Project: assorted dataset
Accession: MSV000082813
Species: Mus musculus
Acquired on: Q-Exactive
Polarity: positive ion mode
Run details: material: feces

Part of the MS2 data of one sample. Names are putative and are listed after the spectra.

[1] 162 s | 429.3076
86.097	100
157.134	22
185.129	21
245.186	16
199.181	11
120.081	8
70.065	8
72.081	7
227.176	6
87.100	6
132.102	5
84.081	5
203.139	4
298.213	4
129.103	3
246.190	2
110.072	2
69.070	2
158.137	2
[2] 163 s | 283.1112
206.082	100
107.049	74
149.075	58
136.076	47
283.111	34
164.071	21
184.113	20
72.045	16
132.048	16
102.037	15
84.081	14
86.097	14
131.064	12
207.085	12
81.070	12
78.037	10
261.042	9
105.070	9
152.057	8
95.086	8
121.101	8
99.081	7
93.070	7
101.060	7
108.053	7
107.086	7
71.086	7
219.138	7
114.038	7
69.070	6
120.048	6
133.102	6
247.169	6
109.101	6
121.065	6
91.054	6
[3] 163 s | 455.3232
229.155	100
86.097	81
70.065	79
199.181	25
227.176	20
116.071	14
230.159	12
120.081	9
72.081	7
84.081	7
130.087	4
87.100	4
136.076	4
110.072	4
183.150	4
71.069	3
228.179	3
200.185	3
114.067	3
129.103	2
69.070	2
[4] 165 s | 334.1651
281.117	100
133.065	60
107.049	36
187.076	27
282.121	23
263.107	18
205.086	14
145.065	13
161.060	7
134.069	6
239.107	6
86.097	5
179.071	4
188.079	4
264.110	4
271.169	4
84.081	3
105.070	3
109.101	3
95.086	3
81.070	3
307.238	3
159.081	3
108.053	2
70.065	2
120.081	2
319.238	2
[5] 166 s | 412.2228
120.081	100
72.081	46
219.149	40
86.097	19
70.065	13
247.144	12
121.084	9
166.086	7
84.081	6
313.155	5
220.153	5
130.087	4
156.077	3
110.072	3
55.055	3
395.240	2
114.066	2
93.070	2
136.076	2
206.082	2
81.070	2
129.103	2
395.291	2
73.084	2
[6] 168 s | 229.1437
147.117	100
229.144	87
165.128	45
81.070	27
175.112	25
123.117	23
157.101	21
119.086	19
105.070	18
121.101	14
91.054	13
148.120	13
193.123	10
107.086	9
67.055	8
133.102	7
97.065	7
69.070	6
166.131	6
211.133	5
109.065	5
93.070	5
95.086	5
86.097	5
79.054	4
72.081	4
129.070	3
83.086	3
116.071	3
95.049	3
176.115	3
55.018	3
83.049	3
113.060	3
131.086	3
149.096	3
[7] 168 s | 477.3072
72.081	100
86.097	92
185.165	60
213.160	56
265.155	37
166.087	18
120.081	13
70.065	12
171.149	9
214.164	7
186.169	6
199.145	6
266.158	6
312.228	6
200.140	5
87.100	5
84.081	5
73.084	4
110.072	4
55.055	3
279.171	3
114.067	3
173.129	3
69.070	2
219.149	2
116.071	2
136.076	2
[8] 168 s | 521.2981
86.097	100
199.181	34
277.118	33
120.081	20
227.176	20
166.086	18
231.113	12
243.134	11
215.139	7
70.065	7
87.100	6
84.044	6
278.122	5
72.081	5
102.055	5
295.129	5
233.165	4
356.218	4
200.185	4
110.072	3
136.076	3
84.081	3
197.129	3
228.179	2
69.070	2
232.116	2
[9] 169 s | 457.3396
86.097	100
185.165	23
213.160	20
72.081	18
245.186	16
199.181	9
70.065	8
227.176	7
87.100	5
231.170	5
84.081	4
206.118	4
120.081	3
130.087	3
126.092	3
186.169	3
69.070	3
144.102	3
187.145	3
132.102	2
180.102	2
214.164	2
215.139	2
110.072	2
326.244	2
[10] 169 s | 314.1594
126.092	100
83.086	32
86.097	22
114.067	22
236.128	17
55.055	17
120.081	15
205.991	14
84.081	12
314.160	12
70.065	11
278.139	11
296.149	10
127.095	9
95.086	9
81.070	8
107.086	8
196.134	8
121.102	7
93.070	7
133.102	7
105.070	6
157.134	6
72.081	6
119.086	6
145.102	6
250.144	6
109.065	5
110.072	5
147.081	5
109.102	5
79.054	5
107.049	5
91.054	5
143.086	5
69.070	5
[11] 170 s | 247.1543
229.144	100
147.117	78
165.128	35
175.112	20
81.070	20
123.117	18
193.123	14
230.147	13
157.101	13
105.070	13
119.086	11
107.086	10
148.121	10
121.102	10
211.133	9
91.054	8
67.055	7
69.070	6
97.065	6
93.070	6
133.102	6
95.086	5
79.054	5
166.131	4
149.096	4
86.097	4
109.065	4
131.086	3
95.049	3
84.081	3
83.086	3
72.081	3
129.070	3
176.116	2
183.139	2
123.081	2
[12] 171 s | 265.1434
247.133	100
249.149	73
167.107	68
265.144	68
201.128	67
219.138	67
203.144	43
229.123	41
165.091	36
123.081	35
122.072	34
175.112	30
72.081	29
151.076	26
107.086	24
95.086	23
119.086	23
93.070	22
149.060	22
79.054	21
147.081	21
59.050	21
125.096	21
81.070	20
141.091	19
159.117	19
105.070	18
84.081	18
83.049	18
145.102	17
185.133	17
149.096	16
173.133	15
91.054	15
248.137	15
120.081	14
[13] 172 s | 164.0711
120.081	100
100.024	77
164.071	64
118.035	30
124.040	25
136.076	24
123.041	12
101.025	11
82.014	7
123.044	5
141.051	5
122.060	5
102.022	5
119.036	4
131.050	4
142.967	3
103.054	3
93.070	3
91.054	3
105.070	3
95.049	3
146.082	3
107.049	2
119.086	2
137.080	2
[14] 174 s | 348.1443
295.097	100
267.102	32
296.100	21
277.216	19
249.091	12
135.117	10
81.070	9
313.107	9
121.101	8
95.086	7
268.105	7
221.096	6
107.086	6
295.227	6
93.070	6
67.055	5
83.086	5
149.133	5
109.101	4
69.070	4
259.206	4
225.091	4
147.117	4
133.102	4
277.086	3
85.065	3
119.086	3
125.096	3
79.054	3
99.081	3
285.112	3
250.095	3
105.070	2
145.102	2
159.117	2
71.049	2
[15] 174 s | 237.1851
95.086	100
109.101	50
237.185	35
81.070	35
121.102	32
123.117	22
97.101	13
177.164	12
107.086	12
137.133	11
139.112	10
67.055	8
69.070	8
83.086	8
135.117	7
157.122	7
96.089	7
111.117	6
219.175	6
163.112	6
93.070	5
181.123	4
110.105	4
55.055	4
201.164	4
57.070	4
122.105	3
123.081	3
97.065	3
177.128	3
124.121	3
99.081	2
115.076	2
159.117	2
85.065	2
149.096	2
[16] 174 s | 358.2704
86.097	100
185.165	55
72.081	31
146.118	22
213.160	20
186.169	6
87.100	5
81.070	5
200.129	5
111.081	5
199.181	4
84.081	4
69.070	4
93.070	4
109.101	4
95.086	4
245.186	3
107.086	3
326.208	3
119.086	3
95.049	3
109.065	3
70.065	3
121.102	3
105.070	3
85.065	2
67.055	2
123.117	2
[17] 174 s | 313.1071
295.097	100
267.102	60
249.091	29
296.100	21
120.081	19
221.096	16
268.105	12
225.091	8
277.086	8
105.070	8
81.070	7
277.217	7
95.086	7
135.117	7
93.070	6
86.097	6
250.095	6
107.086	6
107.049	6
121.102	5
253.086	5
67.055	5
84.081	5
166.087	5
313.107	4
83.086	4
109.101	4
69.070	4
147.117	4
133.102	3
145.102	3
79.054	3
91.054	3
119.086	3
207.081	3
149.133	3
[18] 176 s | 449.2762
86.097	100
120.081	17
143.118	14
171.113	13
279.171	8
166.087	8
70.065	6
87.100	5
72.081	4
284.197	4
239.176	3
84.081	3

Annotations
1 (429.3076): C21H41N4O5+; most likely C21H40N4O5 as [M+H]+. No structure assigned. Likely class: Polypeptides. Confidence 1.00.
Peak assignments: 245.186 C12H25N2O3+ | 227.176 C12H23N2O2+ | 203.139 C9H19N2O3+ | 199.181 C11H23N2O+ | 185.129 C9H17N2O2+ | 157.134 C8H17N2O+ | 132.102 C6H14NO2+ | 120.081 C8H10N+ | 86.097 C5H12N+ | 84.081 C5H10N+ | 72.081 C4H10N+ | 70.065 C4H8N+
2 (283.1112): C13H19N2O3S+; most likely C13H18N2O3S as [M+H]+. No structure assigned. Likely class: Carboxylic acids and derivatives.
Peak assignments: 283.111 C13H19N2O3S+ precursor | 206.082 C11H12NO3+ loss of C2H7NS | 184.113 C13H14N+ loss of H5NO3S | 164.071 C9H10NO2+ | 149.075 C5H13N2OS+ | 136.076 C8H10NO+ | 133.102 C10H13+ | 132.048 C5H10NOS+ | 131.064 C5H11N2S+ | 121.065 C8H9O+ | 120.048 C4H10NOS+ | 114.038 C5H8NS+ | 109.101 C8H13+ | 107.086 C8H11+ | 107.049 C7H7O+ | 105.070 C8H9+ | 102.037 C4H8NS+ | 101.060 C5H9O2+ | 99.081 C6H11O+ | 95.086 C7H11+ | 93.070 C7H9+ | 91.054 C7H7+ | 86.097 C5H12N+ | 84.081 C5H10N+ | 81.070 C6H9+ | 78.037 C2H8NS+ | 72.045 C3H6NO+ | 71.086 C5H11+ | 69.070 C5H9+
Possible structures for C13H18N2O3S [M+H]+ (probability): O=C(CCNC(=O)Cc1ccc(O)cc1)NCCS (in silico): 0.15 | none of these: 0.85
3 (455.3232): The ion is C23H43N4O5+. Likely class: Polypeptides. Confidence 1.00.
Peak assignments: 229.155 C11H21N2O3+ | 227.176 C12H23N2O2+ | 199.181 C11H23N2O+ | 130.087 C6H12NO2+ | 120.081 C8H10N+ | 116.071 C5H10NO2+ | 86.097 C5H12N+ | 84.081 C5H10N+ | 72.081 C4H10N+ | 70.065 C4H8N+
4 (334.1651): C18H24NO5+; most likely C18H20O5 as [M+NH4]+. No structure assigned.
Peak assignments: 281.117 C18H17O3+ loss of 2 H2O + NH3 | 263.107 C18H15O2+ loss of H9NO3 | 239.107 C16H15O2+ loss of C2H9NO3 | 205.086 C12H13O3+ | 187.076 C12H11O2+ | 179.071 C10H11O3+ | 161.060 C10H9O2+ | 145.065 C10H9O+ | 133.065 C9H9O+ | 107.049 C7H7O+
5 (412.2228): C23H30N3O4+; most likely C23H29N3O4 as [M+H]+. No structure assigned. Confidence 0.96.
Peak assignments: 313.155 C18H21N2O3+ loss of C5H9NO | 247.144 C14H19N2O2+ | 219.149 C13H19N2O+ | 166.086 C9H12NO2+ | 120.081 C8H10N+ | 86.097 C5H12N+ | 84.081 C5H10N+ | 72.081 C4H10N+ | 70.065 C4H8N+
Possible structures for C23H29N3O4 [M+H]+ (probability): Val-Phe-Phe, CC(C)C(N)C(=O)NC(Cc1ccccc1)C(=O)NC(Cc1ccccc1)C(=O)O: 0.08 | Phe-Val-Phe, CC(C)C(NC(=O)C(N)Cc1ccccc1)C(=O)NC(Cc1ccccc1)C(=O)O: 0.04 | none of these: 0.88
6 (229.1437): The ion is C12H21O4+.
Peak assignments: 229.144 C12H21O4+ precursor | 211.133 C12H19O3+ loss of H2O | 193.123 C12H17O2+ loss of 2 H2O | 175.112 C12H15O+ loss of 3 H2O | 165.128 C11H17O+ loss of CH2O2 + H2O | 157.101 C12H13+ loss of H8O4 | 147.117 C11H15+ loss of CH6O4 | 133.102 C10H13+ loss of C2H8O4 | 123.117 C9H15+ | 119.086 C9H11+ | 109.065 C7H9O+ | 107.086 C8H11+ | 105.070 C8H9+ | 97.065 C6H9O+ | 95.086 C7H11+ | 93.070 C7H9+ | 91.054 C7H7+ | 81.070 C6H9+ | 69.070 C5H9+ | 67.055 C5H7+
7 (477.3072): C25H41N4O5+; most likely C25H40N4O5 as [M+H]+. No structure assigned. Likely class: Polypeptides.
Peak assignments: 312.228 C16H30N3O3+ | 265.155 C14H21N2O3+ | 213.160 C11H21N2O2+ | 200.140 C9H18N3O2+ | 199.145 C10H19N2O2+ | 185.165 C10H21N2O+ | 171.149 C9H19N2O+ | 166.087 C9H12NO2+ | 120.081 C8H10N+ | 86.097 C5H12N+ | 84.081 C5H10N+ | 72.081 C4H10N+ | 70.065 C4H8N+
Possible structures for C25H40N4O5 [M+H]+ (probability): CCC(C)C(N)C(=O)NC(C(=O)NC(C(=O)NC(Cc1ccccc1)C(=O)O)C(C)C)C(C)C (in silico): 0.19 | CC(C)CC(N)C(=O)NC(C(=O)NC(C(=O)NC(Cc1ccccc1)C(=O)O)C(C)C)C(C)C (in silico): 0.03 | none of these: 0.78
8 (521.2981): C26H41N4O7+; most likely C26H40N4O7 as [M+H]+. No structure assigned. Confidence 1.00.
Peak assignments: 356.218 C17H30N3O5+ | 295.129 C14H19N2O5+ | 277.118 C14H17N2O4+ | 243.134 C11H19N2O4+ | 233.165 C14H21N2O+ | 231.113 C13H15N2O2+ | 227.176 C12H23N2O2+ | 215.139 C10H19N2O3+ | 199.181 C11H23N2O+ | 166.086 C9H12NO2+ | 120.081 C8H10N+ | 102.055 C4H8NO2+ | 86.097 C5H12N+ | 84.044 C4H6NO+ | 72.081 C4H10N+ | 70.065 C4H8N+
Possible structures for C26H40N4O7 [M+H]+ (probability): CCC(C)C(N)C(=O)NC(C(=O)NC(CCC(=O)O)C(=O)NC(Cc1ccccc1)C(=O)O)C(C)CC (in silico): 0.11 | CCC(C)C(N)C(=O)NC(CC(C)C)C(=O)NC(CCC(=O)O)C(=O)NC(Cc1ccccc1)C(=O)O (in silico): 0.04 | CCC(C)C(NC(=O)C(N)CC(C)C)C(=O)NC(CCC(=O)O)C(=O)NC(Cc1ccccc1)C(=O)O (in silico): 0.04 | none of these: 0.81
9 (457.3396): The ion is C23H45N4O5+.
Peak assignments: 245.186 C12H25N2O3+ | 231.170 C11H23N2O3+ | 227.176 C12H23N2O2+ | 213.160 C11H21N2O2+ | 199.181 C11H23N2O+ | 185.165 C10H21N2O+ | 86.097 C5H12N+ | 84.081 C5H10N+ | 72.081 C4H10N+ | 70.065 C4H8N+
10 (314.1594): The ion is C15H24NO6+.
Peak assignments: 314.160 C15H24NO6+ precursor | 296.149 C15H22NO5+ loss of H2O | 278.139 C15H20NO4+ loss of 2 H2O | 250.144 C14H20NO3+ loss of CH2O2 + H2O | 236.128 C13H18NO3+ loss of C2H6O3 | 196.134 C11H18NO2+ | 147.081 C10H11O+ | 145.102 C11H13+ | 143.086 C11H11+ | 133.102 C10H13+ | 126.092 C7H12NO+ | 120.081 C8H10N+ | 119.086 C9H11+ | 109.102 C8H13+ | 109.065 C7H9O+ | 107.086 C8H11+ | 107.049 C7H7O+ | 105.070 C8H9+ | 95.086 C7H11+ | 93.070 C7H9+ | 91.054 C7H7+ | 86.097 C5H12N+ | 84.081 C5H10N+ | 83.086 C6H11+ | 81.070 C6H9+ | 79.054 C6H7+ | 72.081 C4H10N+ | 70.065 C4H8N+ | 69.070 C5H9+ | 55.055 C4H7+
11 (247.1543): C12H23O5+; most likely C12H22O5 as [M+H]+. No structure assigned.
Peak assignments: 229.144 C12H21O4+ loss of H2O | 211.133 C12H19O3+ loss of 2 H2O | 193.123 C12H17O2+ loss of 3 H2O | 175.112 C12H15O+ loss of H8O4 | 165.128 C11H17O+ loss of CH6O4 | 157.101 C12H13+ loss of H10O5 | 149.096 C10H13O+ loss of C2H10O4 | 147.117 C11H15+ | 133.102 C10H13+ | 123.117 C9H15+ | 119.086 C9H11+ | 107.086 C8H11+ | 105.070 C8H9+ | 97.065 C6H9O+ | 95.086 C7H11+ | 93.070 C7H9+ | 91.054 C7H7+ | 81.070 C6H9+ | 79.054 C6H7+ | 69.070 C5H9+ | 67.055 C5H7+
Possible structures for C12H22O5 [M+H]+ (probability): 3-hydroxydodecanedioic acid, O=C(O)CCCCCCCCC(O)CC(=O)O: 0.30 | 6-hydroxydodecanedioic acid, O=C(O)CCCCCC(O)CCCCC(=O)O: 0.08 | 5-hydroxydodecanedioic acid, O=C(O)CCCCCCC(O)CCCC(=O)O: 0.05 | none of these: 0.57
12 (265.1434): Level 4: C15H21O4+.
Peak assignments: 265.144 C15H21O4+ precursor | 247.133 C15H19O3+ loss of H2O | 229.123 C15H17O2+ loss of 2 H2O | 219.138 C14H19O2+ loss of CH2O2 | 203.144 C14H19O+ loss of CH2O3 | 201.128 C14H17O+ loss of CH2O2 + H2O | 185.133 C14H17+ loss of CH4O4 | 175.112 C12H15O+ loss of C3H6O3 | 173.133 C13H17+ loss of C2H4O4 | 167.107 C10H15O2+ loss of C5H6O2 | 165.091 C10H13O2+ | 159.117 C12H15+ | 151.076 C9H11O2+ | 149.096 C10H13O+ | 149.060 C9H9O2+ | 147.081 C10H11O+ | 145.102 C11H13+ | 141.091 C8H13O2+ | 125.096 C8H13O+ | 123.081 C8H11O+ | 119.086 C9H11+ | 107.086 C8H11+ | 105.070 C8H9+ | 95.086 C7H11+ | 93.070 C7H9+ | 91.054 C7H7+ | 83.049 C5H7O+ | 81.070 C6H9+ | 79.054 C6H7+ | 59.050 C3H7O+
13 (164.0711): The ion is C9H10NO2+. Confidence 0.99.
Peak assignments: 164.071 C9H10NO2+ precursor | 136.076 C8H10NO+ loss of CO | 124.040 C6H6NO2+ loss of C3H4 | 123.044 C7H7O2+ loss of C2H3N | 122.060 C7H8NO+ loss of C2H2O | 120.081 C8H10N+ loss of CO2
Possible structures (probability): Tyrosine, NC(Cc1ccc(O)cc1)C(=O)O as [M+H-H2O]+: 0.07 | 7-Hydroxy-3,4-dihydrocarbostyril, O=C1CCc2ccc(O)cc2N1 as [M+H]+: 0.04 | none of these: 0.89
14 (348.1443): C18H22NO6+; most likely C18H18O6 as [M+NH4]+. No structure assigned.
Peak assignments: 313.107 C18H17O5+ loss of H2O + NH3 | 295.097 C18H15O4+ loss of 2 H2O + NH3 | 267.102 C17H15O3+ loss of CH7NO3 | 249.091 C17H13O2+ loss of CH9NO4 | 225.091 C15H13O2+ | 221.096 C16H13O+ | 149.133 C11H17+ | 135.117 C10H15+ | 109.101 C8H13+ | 107.086 C8H11+ | 95.086 C7H11+ | 93.070 C7H9+ | 83.086 C6H11+ | 81.070 C6H9+ | 69.070 C5H9+ | 67.055 C5H7+
Possible structures for C18H18O6 [M+NH4]+ (probability): O=C(O)CCc1ccc(O)c(-c2cc(CCC(=O)O)ccc2O)c1: 0.21 | 2,2-bis(3-hydroxyphenyl)hexanedioic acid, O=C(O)CCCC(C(=O)O)(c1cccc(O)c1)c1cccc(O)c1: 0.05 | none of these: 0.74
15 (237.1851): C15H25O2+; most likely C15H24O2 as [M+H]+. No structure assigned.
Peak assignments: 237.185 C15H25O2+ precursor | 219.175 C15H23O+ loss of H2O | 181.123 C11H17O2+ loss of C4H8 | 177.164 C13H21+ loss of C2H4O2 | 163.112 C11H15O+ loss of C4H10O | 157.122 C9H17O2+ loss of C6H8 | 139.112 C9H15O+ loss of C6H10O | 137.133 C10H17+ | 135.117 C10H15+ | 123.117 C9H15+ | 111.117 C8H15+ | 109.101 C8H13+ | 107.086 C8H11+ | 97.101 C7H13+ | 95.086 C7H11+ | 93.070 C7H9+ | 83.086 C6H11+ | 81.070 C6H9+ | 69.070 C5H9+ | 67.055 C5H7+ | 55.055 C4H7+
16 (358.2704): C18H36N3O4+; most likely C18H35N3O4 as [M+H]+. No structure assigned. Likely class: Polypeptides. Confidence 0.96.
Peak assignments: 213.160 C11H21N2O2+ | 200.129 C10H18NO3+ | 199.181 C11H23N2O+ | 185.165 C10H21N2O+ | 146.118 C7H16NO2+ | 111.081 C7H11O+ | 86.097 C5H12N+ | 81.070 C6H9+ | 72.081 C4H10N+
17 (313.1071): C18H17O5+ fits the precursor and fragments; [M+H]+ of C18H16O5. Structure not assigned.
Peak assignments: 313.107 C18H17O5+ precursor | 295.097 C18H15O4+ loss of H2O | 277.086 C18H13O3+ loss of 2 H2O | 267.102 C17H15O3+ loss of CH2O2 | 253.086 C16H13O3+ loss of C2H4O2 | 249.091 C17H13O2+ loss of CH2O2 + H2O | 225.091 C15H13O2+ loss of C3H4O3 | 221.096 C16H13O+ loss of C2H4O4 | 107.086 C8H11+ | 107.049 C7H7O+ | 105.070 C8H9+ | 95.086 C7H11+ | 93.070 C7H9+ | 83.086 C6H11+ | 81.070 C6H9+ | 67.055 C5H7+
18 (449.2762): C23H37N4O5+; most likely C23H36N4O5 as [M+H]+. No structure assigned. Likely class: Polypeptides. Confidence 0.98.
Peak assignments: 284.197 C14H26N3O3+ | 279.171 C15H23N2O3+ | 171.113 C8H15N2O2+ | 166.087 C9H12NO2+ | 143.118 C7H15N2O+ | 120.081 C8H10N+ | 86.097 C5H12N+ | 72.081 C4H10N+ | 70.065 C4H8N+
